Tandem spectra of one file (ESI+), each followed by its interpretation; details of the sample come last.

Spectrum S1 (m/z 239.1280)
* [79.055,0.015]
* [81.070,0.016]
* [89.060,0.013]
* [91.055,0.012]
* [93.070,0.010]
* [95.050,0.028]
* [95.086,0.012]
* [105.034,0.992] [C7H5O+ (C6H14O3 lost)]
* [106.037,0.083]
* [117.091,0.051] [C6H13O2+ (C7H6O2 lost)]
* [123.044,0.030]
* [163.075,1.000] [C10H11O2+ (C3H8O2 lost)]
* [164.079,0.138]
* [221.153,0.011]
Assignment: Likely formula C13H18O4 ([M+H]+, ion C13H19O4+). Estimated probability 0.97. tR 3.8 min.

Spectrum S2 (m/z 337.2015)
* [81.071,0.087] [C6H9+]
* [95.086,0.074] [C7H11+]
* [99.081,0.443] [C6H11O+]
* [109.065,0.048] [C7H9O+]
* [113.964,0.079]
* [127.075,1.000] [C7H11O2+]
* [128.079,0.087]
* [131.974,0.050]
* [145.101,0.051] [C11H13+ (C8H16O5 lost)]
* [147.117,0.062] [C11H15+ (C8H14O5 lost)]
* [159.117,0.069] [C12H15+ (C7H14O5 lost)]
* [163.111,0.053] [C11H15O+ (C8H14O4 lost)]
* [165.127,0.055] [C11H17O+ (C8H12O4 lost)]
* [181.122,0.053] [C11H17O2+ (C8H12O3 lost)]
* [205.122,0.047] [C13H17O2+ (C6H12O3 lost)]
* [231.138,0.062] [C15H19O2+ (C4H10O3 lost)]
* [273.185,0.104] [C18H25O2+ (CH2O2 + H2O lost)]
* [291.195,0.067] [C18H27O3+ (CH2O2 lost)]
* [301.180,0.097] [C19H25O3+ (2 H2O lost)]
* [309.205,0.057]
* [319.191,0.065] [C19H27O4+ (H2O lost)]
* [337.201,0.784] [C19H29O5+ (precursor)]
Assignment: Likely formula C19H28O5 ([M+H]+, ion C19H29O5+). Estimated probability 0.75. tR 3.9 min.

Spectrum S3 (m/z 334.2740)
* [81.070,0.007]
* [91.055,0.413] [C7H7+]
* [92.058,0.033]
* [93.070,0.007]
* [95.086,0.007]
* [99.045,0.006]
* [107.086,0.007]
* [109.101,0.005]
* [119.085,0.009]
* [125.096,0.007]
* [135.080,0.005]
* [145.101,0.006]
* [149.096,0.005]
* [167.070,0.006]
* [225.164,0.007]
* [242.211,0.248] [C14H28NO2+ (C7H8 lost)]
* [243.175,0.023]
* [243.214,0.043]
* [271.169,0.006]
* [289.180,0.035]
* [290.182,0.006]
* [334.274,1.000] [C21H36NO2+ (precursor)]
Assignment: Likely formula C21H36NO2 ([M]+, ion C21H36NO2+). Estimated probability 0.93. tR 3.9 min.
Ranked candidates for C21H36NO2 [M]+: C[N+](C)(CCCCCCCCCCCC(=O)O)Cc1ccccc1 (in silico): 15%; benzyl-(2-decoxy-2-oxoethyl)-dimethylazanium, CCCCCCCCCCOC(=O)C[N+](C)(C)Cc1ccccc1: 5%; something else: 80%

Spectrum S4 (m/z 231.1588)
* [81.070,0.288] [C6H9+ (C6H14O4 lost)]
* [83.086,0.387] [C6H11+ (C6H12O4 lost)]
* [91.056,0.097]
* [93.070,0.261] [C7H9+ (C5H14O4 lost)]
* [95.086,0.163] [C7H11+ (C5H12O4 lost)]
* [97.065,0.217] [C6H9O+ (C6H14O3 lost)]
* [107.087,0.210]
* [109.101,0.156] [C8H13+ (C4H10O4 lost)]
* [111.081,0.231] [C7H11O+ (C5H12O3 lost)]
* [121.101,0.156] [C9H13+ (C3H10O4 lost)]
* [125.097,0.097] [C8H13O+ (C4H10O3 lost)]
* [131.087,0.075]
* [133.103,0.078]
* [135.118,0.084]
* [149.132,1.000] [C11H17+ (CH6O4 lost)]
* [150.136,0.134]
* [159.119,0.166]
* [167.143,0.525] [C11H19O+ (CH2O2 + H2O lost)]
* [175.018,0.073]
* [177.127,0.101] [C12H17O+ (3 H2O lost)]
* [195.141,0.091]
* [231.162,0.891]
Assignment: [M+H]+ of Dodecanedioic acid (C12H22O4); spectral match. C(CCCCCC(=O)O)CCCCC(=O)O Lipid shorthand: FA 12:1;O2. Chain, branch and double-bond positions are not determined. (Fatty Acyls). tR 4.0 min.

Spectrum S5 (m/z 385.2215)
* [81.070,0.139] [C6H9+]
* [83.086,0.304] [C6H11+]
* [89.060,0.195] [C4H9O2+]
* [93.070,0.127] [C7H9+]
* [95.086,1.000] [C7H11+]
* [96.090,0.101]
* [97.102,0.352] [C7H13+]
* [99.045,0.111] [C5H7O2+]
* [99.081,0.111] [C6H11O+]
* [107.086,0.171] [C8H11+]
* [109.101,0.240] [C8H13+]
* [111.081,0.145] [C7H11O+]
* [125.096,0.451] [C8H13O+]
* [133.086,0.113]
* [137.060,0.116] [C8H9O2+]
* [143.107,0.549] [C8H15O2+]
* [159.104,0.146]
* [175.097,0.134] [C8H15O4+]
* [189.112,0.362] [C9H17O4+ (C11H16O3 lost)]
* [227.131,0.171]
* [282.243,0.173]
* [385.223,0.839] [C20H33O7+ (precursor)]
Assignment: Ion formula C20H33O7+; adduct and structure open. This ion alone may not settle the call. Estimated probability 0.91. tR 4.0 min.

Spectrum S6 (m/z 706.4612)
* [87.045,0.035]
* [89.060,0.218] [C4H9O2+]
* [90.064,0.012]
* [99.081,0.019]
* [133.086,0.140]
* [143.107,1.000] [C8H15O2+]
* [144.110,0.084]
* [177.112,0.040]
* [187.133,0.023]
* [275.186,0.012]
* [706.471,0.017]
Assignment: Likely formula C32H64O15 ([M+NH4]+, ion C32H68NO15+). Estimated probability 0.99. tR 4.0 min.
Ranked candidates for C32H64O15 [M+NH4]+: CCCCCC(=O)OCCOCCOCCOCCOCCOCCOCCOCCOCCOCCOCCOCCOCCO (in silico): 18%; something else: 82%

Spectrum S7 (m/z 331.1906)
* [81.070,0.037]
* [95.086,0.033]
* [137.060,0.066] [C8H9O2+ (C12H18O2 lost)]
* [145.065,0.071] [C10H9O+ (C10H18O3 lost)]
* [157.065,0.030]
* [157.101,0.032]
* [167.070,0.063] [C9H11O3+ (C11H16O lost)]
* [171.080,0.071] [C12H11O+ (C8H16O3 lost)]
* [173.132,0.032]
* [199.148,0.047] [C15H19+ (C5H8O4 lost)]
* [203.107,1.000] [C13H15O2+ (C7H12O2 lost)]
* [204.110,0.171]
* [215.107,0.078] [C14H15O2+ (C6H12O2 lost)]
* [227.143,0.081] [C16H19O+ (C4H8O3 lost)]
* [257.189,0.028]
* [267.174,0.055] [C19H23O+ (CH2O2 + H2O lost)]
* [269.190,0.066] [C19H25O+ (CH2O3 lost)]
* [285.184,0.063] [C19H25O2+ (CH2O2 lost)]
* [287.200,0.033]
* [313.180,0.062] [C20H25O3+ (H2O lost)]
* [315.196,0.030]
* [331.190,0.942] [C20H27O4+ (precursor)]
Assignment: Ion formula C20H27O4+; adduct and structure open. Class: Prenol lipids. Estimated probability 1.00. tR 4.0 min.

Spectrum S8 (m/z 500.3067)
* [81.070,0.060] [C6H9+]
* [83.086,0.077] [C6H11+]
* [85.029,1.000] [C4H5O2+]
* [87.045,0.127] [C4H7O2+]
* [89.060,0.415] [C4H9O2+]
* [91.039,0.073] [C3H7O3+]
* [97.029,0.224] [C5H5O2+]
* [97.103,0.060]
* [99.044,0.159] [C5H7O2+]
* [107.087,0.063]
* [109.030,0.075]
* [115.075,0.108] [C6H11O2+]
* [117.091,0.273] [C6H13O2+]
* [125.096,0.073] [C8H13O+]
* [127.039,0.411] [C6H7O3+]
* [133.086,0.277]
* [145.049,0.760] [C6H9O4+]
* [163.060,0.141] [C6H11O5+]
* [175.133,0.108] [C9H19O3+]
* [177.114,0.084]
* [183.138,0.156] [C11H19O2+]
* [447.349,0.072]
Assignment: Likely formula C22H42O11 ([M+NH4]+, ion C22H46NO11+). Estimated probability 0.94. tR 4.0 min.

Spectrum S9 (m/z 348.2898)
* [81.070,0.017] [C6H9+]
* [85.029,0.013]
* [85.065,0.007]
* [89.060,0.009]
* [91.055,0.405] [C7H7+]
* [92.058,0.032]
* [93.070,0.010]
* [95.086,0.016]
* [107.086,0.014]
* [109.065,0.010]
* [109.101,0.014]
* [119.086,0.011]
* [121.101,0.011]
* [125.096,0.011]
* [226.216,0.012]
* [227.220,0.016]
* [228.223,0.020]
* [256.227,0.228] [C15H30NO2+ (C7H8 lost)]
* [257.230,0.050]
* [285.184,0.008]
* [331.191,0.015]
* [348.289,1.000] [C22H38NO2+ (precursor)]
Assignment: Likely formula C22H38NO2 ([M]+, ion C22H38NO2+). Estimated probability 0.96. tR 4.2 min.
Ranked candidates for C22H38NO2 [M]+: C[N+](C)(CCCCCCCCCCCCC(=O)O)Cc1ccccc1 (in silico): 19%; something else: 81%

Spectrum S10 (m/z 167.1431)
* [79.055,0.079] [C6H7+ (C5H12O lost)]
* [81.070,0.267] [C6H9+ (C5H10O lost)]
* [83.086,0.418] [C6H11+ (C5H8O lost)]
* [84.960,0.564]
* [85.065,0.058] [C5H9O+ (C6H10 lost)]
* [93.070,0.322] [C7H9+ (C4H10O lost)]
* [95.086,0.231] [C7H11+ (C4H8O lost)]
* [97.065,0.172] [C6H9O+ (C5H10 lost)]
* [97.102,0.071] [C7H13+ (C4H6O lost)]
* [102.971,0.129]
* [107.086,0.348] [C8H11+ (C3H8O lost)]
* [109.065,0.039]
* [109.101,0.209] [C8H13+ (C3H6O lost)]
* [111.081,0.171] [C7H11O+ (C4H8 lost)]
* [120.981,0.070]
* [121.101,0.209] [C9H13+ (C2H6O lost)]
* [123.117,0.099] [C9H15+ (C2H4O lost)]
* [125.096,0.058] [C8H13O+ (C3H6 lost)]
* [143.997,0.042]
* [149.132,1.000] [C11H17+ (H2O lost)]
* [150.136,0.142]
* [167.143,0.891] [C11H19O+ (precursor)]
Assignment: Ion formula C11H19O+; adduct and structure open. Estimated probability 1.00. tR 4.2 min.

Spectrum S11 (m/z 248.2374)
* [91.055,0.445] [C7H7+ (C10H23N lost)]
* [92.058,0.035]
* [93.070,0.005]
* [95.086,0.006]
* [107.086,0.006]
* [109.102,0.006]
* [121.101,0.010]
* [124.087,0.012]
* [131.085,0.006]
* [156.175,0.232] [C10H22N+ (C7H8 lost)]
* [157.178,0.031]
* [159.081,0.005]
* [174.969,0.009]
* [203.059,0.008]
* [231.101,0.007]
* [248.237,1.000] [C17H30N+ (precursor)]
Assignment: Ion formula C17H30N+; adduct and structure open. Class: Benzene and substituted derivatives. Estimated probability 1.00. tR 4.2 min.

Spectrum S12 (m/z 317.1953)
* [81.070,0.093] [C6H9+]
* [83.050,0.161] [C5H7O+]
* [91.055,0.565] [C7H7+]
* [93.070,0.089] [C7H9+]
* [95.086,0.118] [C7H11+]
* [97.065,0.107] [C6H9O+]
* [101.060,0.872] [C5H9O2+]
* [107.086,0.110] [C8H11+]
* [109.101,0.071] [C8H13+]
* [111.044,1.000] [C6H7O2+]
* [112.048,0.077]
* [129.055,0.842] [C6H9O3+ (C10H20O3 lost)]
* [135.117,0.448] [C10H15+ (C6H14O6 lost)]
* [147.065,0.598] [C6H11O4+ (C10H18O2 lost)]
* [153.127,0.703] [C10H17O+ (C6H12O5 lost)]
* [154.131,0.098]
* [171.138,0.410] [C10H19O2+ (C6H10O4 lost)]
* [226.216,0.386]
* [242.175,0.121]
* [273.185,0.070]
* [281.174,0.180] [C16H25O4+ (2 H2O lost)]
* [299.183,0.090]
Assignment: Likely formula C16H28O6 ([M+H]+, ion C16H29O6+). Estimated probability 0.96. tR 4.3 min.

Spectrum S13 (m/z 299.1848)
* [81.070,0.096] [C6H9+]
* [83.050,0.227] [C5H7O+]
* [83.086,0.079] [C6H11+]
* [93.070,0.125] [C7H9+]
* [95.086,0.128] [C7H11+]
* [97.065,0.126] [C6H9O+]
* [101.060,0.906] [C5H9O2+ (C11H18O3 lost)]
* [102.063,0.055]
* [107.086,0.133] [C8H11+ (C8H16O5 lost)]
* [109.101,0.098] [C8H13+ (C8H14O5 lost)]
* [111.044,1.000] [C6H7O2+ (C10H20O3 lost)]
* [111.081,0.058] [C7H11O+ (C9H16O4 lost)]
* [112.048,0.082]
* [129.055,0.679] [C6H9O3+ (C10H18O2 lost)]
* [135.117,0.432] [C10H15+ (C6H12O5 lost)]
* [147.065,0.338] [C6H11O4+ (C10H16O lost)]
* [153.127,0.466] [C10H17O+ (C6H10O4 lost)]
* [154.131,0.070]
* [171.138,0.111] [C10H19O2+ (C6H8O3 lost)]
* [226.216,0.104]
* [281.175,0.057] [C16H25O4+ (H2O lost)]
* [299.182,0.259]
Assignment: Ion formula C16H27O5+; adduct and structure open. Estimated probability 1.00. tR 4.3 min.

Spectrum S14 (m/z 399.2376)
* [81.070,0.132] [C6H9+]
* [83.086,0.249] [C6H11+]
* [93.070,0.087] [C7H9+]
* [95.086,0.084] [C7H11+]
* [97.102,0.630] [C7H13+]
* [107.086,0.191] [C8H11+]
* [109.101,1.000] [C8H13+]
* [110.105,0.091]
* [111.081,0.078] [C7H11O+]
* [119.086,0.087] [C9H11+]
* [125.096,0.788] [C8H13O+]
* [126.100,0.074]
* [135.080,0.074] [C9H11O+]
* [155.107,0.101] [C9H15O2+]
* [171.102,0.111] [C9H15O3+]
* [173.117,0.260] [C9H17O3+]
* [185.096,0.071] [C13H13O+]
* [189.112,0.629] [C9H17O4+]
* [190.115,0.073]
* [227.128,0.412] [C12H19O4+ (C9H16O3 lost)]
* [240.232,0.071]
* [399.238,0.913] [C21H35O7+ (precursor)]
Assignment: Ion formula C21H35O7+; adduct and structure open. Estimated probability 0.94. tR 4.3 min.

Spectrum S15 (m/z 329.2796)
* [81.070,0.013]
* [84.081,1.000] [C5H10N+]
* [85.085,0.061]
* [95.086,0.017]
* [109.102,0.011]
* [129.102,0.034] [C6H13N2O+]
* [130.086,0.126] [C6H12NO2+ (C12H25NO lost)]
* [147.113,0.074] [C6H15N2O2+ (C12H22O lost)]
* [203.106,0.010]
* [240.232,0.022]
* [266.247,0.155] [C17H32NO+ (CH5NO2 lost)]
* [267.251,0.042]
* [329.280,0.258] [C18H37N2O3+ (precursor)]
Assignment: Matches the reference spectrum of Lauroyl Lysine. Formula C18H36N2O3, ion [M+H]+, structure CCCCCCCCCCCC(=O)NCCCCC(N)C(=O)O. The isomer Lys-C12:0 fits about as well. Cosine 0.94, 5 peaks. tR 4.3 min.

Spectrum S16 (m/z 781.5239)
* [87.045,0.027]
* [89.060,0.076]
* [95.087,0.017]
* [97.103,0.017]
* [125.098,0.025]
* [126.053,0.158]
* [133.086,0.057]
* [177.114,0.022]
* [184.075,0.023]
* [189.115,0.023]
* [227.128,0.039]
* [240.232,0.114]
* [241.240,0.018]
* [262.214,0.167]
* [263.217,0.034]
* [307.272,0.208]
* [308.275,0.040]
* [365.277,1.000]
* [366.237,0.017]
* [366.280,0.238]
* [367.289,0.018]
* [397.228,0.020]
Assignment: Not annotated. tR 4.3 min.

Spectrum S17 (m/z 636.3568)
* [81.070,0.115] [C6H9+]
* [87.045,0.115]
* [89.060,0.396] [C4H9O2+]
* [95.086,0.115] [C7H11+]
* [97.102,0.261] [C7H13+]
* [107.086,0.125] [C8H11+]
* [123.081,0.326] [C8H11O+]
* [125.096,0.462] [C8H13O+]
* [133.086,0.268]
* [153.091,0.152] [C9H13O2+]
* [171.102,0.119] [C9H15O3+]
* [187.096,0.141] [C9H15O4+]
* [189.112,0.534] [C9H17O4+]
* [227.128,1.000] [C12H19O4+]
* [228.131,0.155]
* [245.138,0.228] [C12H21O5+]
* [397.222,0.302] [C21H33O7+]
* [413.216,0.452] [C21H33O8+]
* [414.221,0.123]
* [415.232,0.391] [C21H35O8+]
* [583.311,0.391] [C30H47O11+ (2 H2O + NH3 lost)]
* [584.315,0.178]
Assignment: Likely formula C30H50O13 ([M+NH4]+, ion C30H54NO13+). Estimated probability 0.94. tR 4.3 min.

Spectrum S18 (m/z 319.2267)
* [91.055,0.470] [C7H7+]
* [95.086,0.092] [C7H11+]
* [105.070,0.081] [C8H9+]
* [107.086,0.082] [C8H11+]
* [109.101,0.302] [C8H13+]
* [123.117,0.274] [C9H15+ (C11H16O3 lost)]
* [133.101,0.146]
* [147.117,0.192] [C11H15+ (C9H16O3 lost)]
* [151.112,0.231] [C10H15O+ (C10H16O2 lost)]
* [163.112,0.109] [C11H15O+ (C9H16O2 lost)]
* [193.122,0.179] [C12H17O2+ (C8H14O lost)]
* [199.148,0.154] [C15H19+ (C5H12O3 lost)]
* [226.216,0.180]
* [245.226,0.107] [C18H29+ (C2H2O3 lost)]
* [255.210,0.662] [C19H27+ (CH2O2 + H2O lost)]
* [256.214,0.154]
* [263.164,0.089] [C16H23O3+ (C4H8 lost)]
* [273.221,1.000] [C19H29O+ (CH2O2 lost)]
* [274.224,0.254]
* [301.216,0.479] [C20H29O2+ (H2O lost)]
* [302.219,0.111]
* [319.226,0.494] [C20H31O3+ (precursor)]
Assignment: Ion formula C20H31O3+; adduct and structure open. Class: Prenol lipids. Estimated probability 1.00. tR 4.4 min.

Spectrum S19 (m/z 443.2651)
* [81.070,0.305] [C6H9+]
* [83.086,0.335] [C6H11+]
* [89.060,0.338] [C4H9O2+]
* [93.070,0.321] [C7H9+]
* [95.086,0.252] [C7H11+]
* [97.065,0.225] [C6H9O+]
* [97.102,0.771] [C7H13+]
* [98.985,0.221]
* [107.086,0.446] [C8H11+]
* [109.102,0.206] [C8H13+]
* [111.081,0.149] [C7H11O+]
* [121.101,0.175] [C9H13+]
* [125.096,0.946] [C8H13O+]
* [133.086,0.195]
* [135.117,0.810] [C10H15+]
* [153.127,0.458] [C10H17O+]
* [189.112,0.641] [C9H17O4+]
* [217.143,0.644] [C11H21O4+]
* [227.128,0.423] [C12H19O4+]
* [255.159,0.315] [C14H23O4+ (C9H16O4 lost)]
* [425.254,0.236] [C23H37O7+ (H2O lost)]
* [443.265,1.000] [C23H39O8+ (precursor)]
Assignment: Ion formula C23H39O8+; adduct and structure open. May be an in-source fragment. Estimated probability 0.93. tR 4.5 min.

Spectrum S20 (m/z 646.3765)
* [83.086,0.099] [C6H11+]
* [87.045,0.176] [C4H7O2+]
* [89.060,0.532] [C4H9O2+]
* [97.102,0.215] [C7H13+]
* [107.086,0.128] [C8H11+]
* [109.102,0.086] [C8H13+]
* [125.096,0.306] [C8H13O+]
* [133.086,0.321]
* [171.138,0.136] [C10H19O2+]
* [177.112,0.107]
* [189.112,0.291] [C9H17O4+]
* [196.133,0.670] [C11H18NO2+]
* [214.144,1.000] [C11H20NO3+]
* [215.130,0.107] [C14H17NO+•]
* [215.150,0.140]
* [227.127,0.365] [C12H19O4+]
* [245.138,0.120] [C12H21O5+]
* [415.231,0.121]
* [440.265,0.150] [C23H38NO7+]
* [458.276,0.264] [C23H40NO8+ (C9H16O4 lost)]
* [628.369,0.243] [C32H54NO11+ (H2O lost)]
* [629.374,0.107]
Assignment: Likely formula C32H55NO12 ([M+H]+, ion C32H56NO12+). Class: Glycerolipids. Estimated probability 0.96. tR 4.5 min.

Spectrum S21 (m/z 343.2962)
* [81.070,0.050] [C6H9+]
* [89.060,0.043]
* [93.070,0.042] [C7H9+]
* [95.086,0.064] [C7H11+]
* [107.086,0.043] [C8H11+]
* [109.101,0.042] [C8H13+]
* [121.101,0.078] [C9H13+]
* [133.086,0.031]
* [133.101,0.031]
* [135.117,0.060] [C10H15+]
* [175.112,0.029]
* [227.179,0.033]
* [240.232,1.000] [C15H30NO+ (C4H9NO2 lost)]
* [241.235,0.181]
* [245.190,0.029]
* [255.174,0.049]
* [263.200,0.100]
* [273.184,0.187]
* [274.188,0.035]
* [291.195,0.297]
* [292.199,0.044]
* [309.206,0.126]
Assignment: Ion formula C19H39N2O3+; adduct and structure open. Estimated probability 1.00. tR 4.5 min.

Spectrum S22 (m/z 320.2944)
* [81.070,0.020] [C6H9+]
* [83.086,0.069] [C6H11+]
* [85.102,0.013]
* [91.055,0.338] [C7H7+]
* [92.058,0.034]
* [93.070,0.013]
* [95.086,0.021] [C7H11+]
* [97.102,0.078] [C7H13+]
* [109.101,0.019] [C8H13+]
* [111.117,0.042] [C8H15+]
* [136.112,0.227] [C9H14N+ (C12H24O lost)]
* [137.116,0.023]
* [140.038,0.053]
* [171.138,0.191]
* [172.141,0.016]
* [183.174,0.099] [C12H23O+ (C9H15N lost)]
* [184.178,0.024]
* [212.237,0.052] [C14H30N+ (C7H8O lost)]
* [213.241,0.013]
* [228.232,0.052] [C14H30NO+ (C7H8 lost)]
* [275.201,0.013]
* [320.294,1.000] [C21H38NO+ (precursor)]
Assignment: Ion formula C21H38NO+; adduct and structure open. Class: Benzene and substituted derivatives. Estimated probability 0.92. tR 4.6 min.
Ranked candidates for C21H38NO [M]+: benzyl-(2-hydroxydodecyl)-dimethylazanium, CCCCCCCCCCC(O)C[N+](C)(C)Cc1ccccc1: 13%; CCCCCCCCCCCC(O)[N+](C)(C)Cc1ccccc1 (in silico): 3%; something else: 84%

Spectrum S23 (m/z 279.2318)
* [79.055,0.168] [C6H7+]
* [81.070,0.981] [C6H9+ (C12H22O2 lost)]
* [83.086,0.234] [C6H11+ (C12H20O2 lost)]
* [85.102,0.192]
* [91.055,0.214] [C7H7+ (C11H24O2 lost)]
* [93.070,0.334] [C7H9+ (C11H22O2 lost)]
* [95.086,1.000] [C7H11+ (C11H20O2 lost)]
* [99.081,0.172] [C6H11O+ (C12H20O lost)]
* [105.070,0.150] [C8H9+ (C10H22O2 lost)]
* [107.086,0.328] [C8H11+ (C10H20O2 lost)]
* [109.101,0.473] [C8H13+ (C10H18O2 lost)]
* [113.098,0.215]
* [119.087,0.163]
* [121.101,0.356] [C9H13+ (C9H18O2 lost)]
* [123.118,0.247]
* [127.112,0.152]
* [133.101,0.231]
* [135.117,0.348] [C10H15+ (C8H16O2 lost)]
* [147.117,0.166] [C11H15+ (C7H16O2 lost)]
* [149.023,0.429]
* [149.132,0.195] [C11H17+ (C7H14O2 lost)]
* [261.222,0.199] [C18H29O+ (H2O lost)]
Assignment: C18H30O2, seen as [M+H]+: FA 18:3. The chain is known only by its carbons and double bonds. tR 4.6 min.

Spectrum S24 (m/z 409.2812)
* [81.070,0.014]
* [89.060,0.057] [C4H9O2+]
* [93.070,0.010]
* [95.086,0.021]
* [99.045,0.010]
* [107.087,0.012]
* [109.103,0.018]
* [121.101,0.011]
* [133.086,0.029]
* [171.118,0.033]
* [171.138,1.000] [C10H19O2+]
* [172.141,0.123]
* [391.216,0.013]
* [393.225,0.011]
Assignment: Likely formula C20H40O8 ([M+H]+, ion C20H41O8+). Class: Fatty Acyls. Estimated probability 0.99. tR 4.6 min.
Ranked candidates for C20H40O8 [M+H]+: CCCCCCCC(=O)OCCOCCOCCOCCOCCOCCO: 46%; something else: 54%

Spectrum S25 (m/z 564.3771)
* [79.055,0.135] [C6H7+]
* [81.071,0.126] [C6H9+]
* [83.087,0.174]
* [89.060,0.428] [C4H9O2+]
* [97.102,0.541] [C7H13+]
* [107.086,0.232] [C8H11+]
* [125.096,1.000] [C8H13O+]
* [133.086,0.261]
* [143.109,0.226]
* [171.102,0.132] [C9H15O3+]
* [189.112,0.780] [C9H17O4+]
* [199.133,0.159] [C11H19O3+]
* [217.143,0.210] [C11H21O4+]
* [227.128,0.366] [C12H19O4+]
* [245.138,0.294] [C12H21O5+]
* [359.243,0.393] [C19H35O6+]
* [369.227,0.390]
* [387.237,0.827] [C20H35O7+ (C8H19NO3 lost)]
* [388.241,0.234]
* [511.326,0.166] [C28H47O8+ (2 H2O + NH3 lost)]
* [529.338,0.346] [C28H49O9+ (H2O + NH3 lost)]
* [530.343,0.142]
Assignment: Likely formula C28H50O10 ([M+NH4]+, ion C28H54NO10+). Estimated probability 0.95. tR 4.7 min.

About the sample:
Organism: Homo sapiens
MS platform: Q Exactive
Preparation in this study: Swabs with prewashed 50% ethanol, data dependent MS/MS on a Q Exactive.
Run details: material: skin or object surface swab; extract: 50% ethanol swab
Title: MS Group 4 Person 4.1 through 4.4
MassIVE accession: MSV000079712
